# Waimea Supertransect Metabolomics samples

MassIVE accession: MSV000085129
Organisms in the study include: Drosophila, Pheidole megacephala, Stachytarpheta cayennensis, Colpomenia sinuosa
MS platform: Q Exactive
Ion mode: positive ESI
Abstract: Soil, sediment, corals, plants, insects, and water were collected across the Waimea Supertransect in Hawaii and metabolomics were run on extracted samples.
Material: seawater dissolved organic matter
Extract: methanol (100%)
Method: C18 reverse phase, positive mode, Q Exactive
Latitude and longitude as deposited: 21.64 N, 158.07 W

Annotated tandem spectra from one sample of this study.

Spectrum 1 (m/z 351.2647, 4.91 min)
81.0706 , 5 <C6H9+>
93.0705 , 5 <C7H9+>
121.1015 , 6 <C9H13+>
145.1013 , 3
157.1012 , 4
273.2327 , 15 <C18H29N2+ (C2H6O3 lost)>
301.2277 , 100 <C19H29N2O+ (CH6O2 lost)>
319.2382 , 18 <C19H31N2O2+ (CH4O lost)>
333.2539 , 61 <C20H33N2O2+ (H2O lost)>
351.2644 , 97 <C20H35N2O3+ precursor>
Assignment: C20H35N2O3+; most likely C20H34N2O3 as [M+H]+. No structure assigned.

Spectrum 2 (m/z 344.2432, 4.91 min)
81.0705 , 15 <C6H9+>
93.0705 , 16 <C7H9+>
95.0861 , 16 <C7H11+>
121.1015 , 27 <C9H13+>
135.1170 , 22 <C10H15+>
255.1745 , 21 <C18H23O+ (H11NO4 lost)>
263.2007 , 37 <C17H27O2+ (CH7NO3 lost)>
273.1850 , 73 <C18H25O2+ (H9NO3 lost)>
291.1956 , 100 <C18H27O3+ (2 H2O + NH3 lost)>
309.2061 , 34
Assignment: C18H34NO5+; most likely C18H30O5 as [M+NH4]+. No structure assigned.

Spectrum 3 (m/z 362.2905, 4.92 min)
81.0706 , 43 <C6H9+>
93.0705 , 41 <C7H9+>
109.1017 , 79 <C8H13+>
125.0964 , 45 <C8H13O+>
149.1328 , 45 <C11H17+>
155.1068 , 89 <C9H15O2+>
173.1175 , 100 <C9H17O3+>
187.1331 , 57 <C10H19O3+>
195.1383 , 60 <C12H19O2+>
277.2166 , 82 <C18H29O2+ (CH11NO3 lost)>
Assignment: The ion is C19H40NO5+.
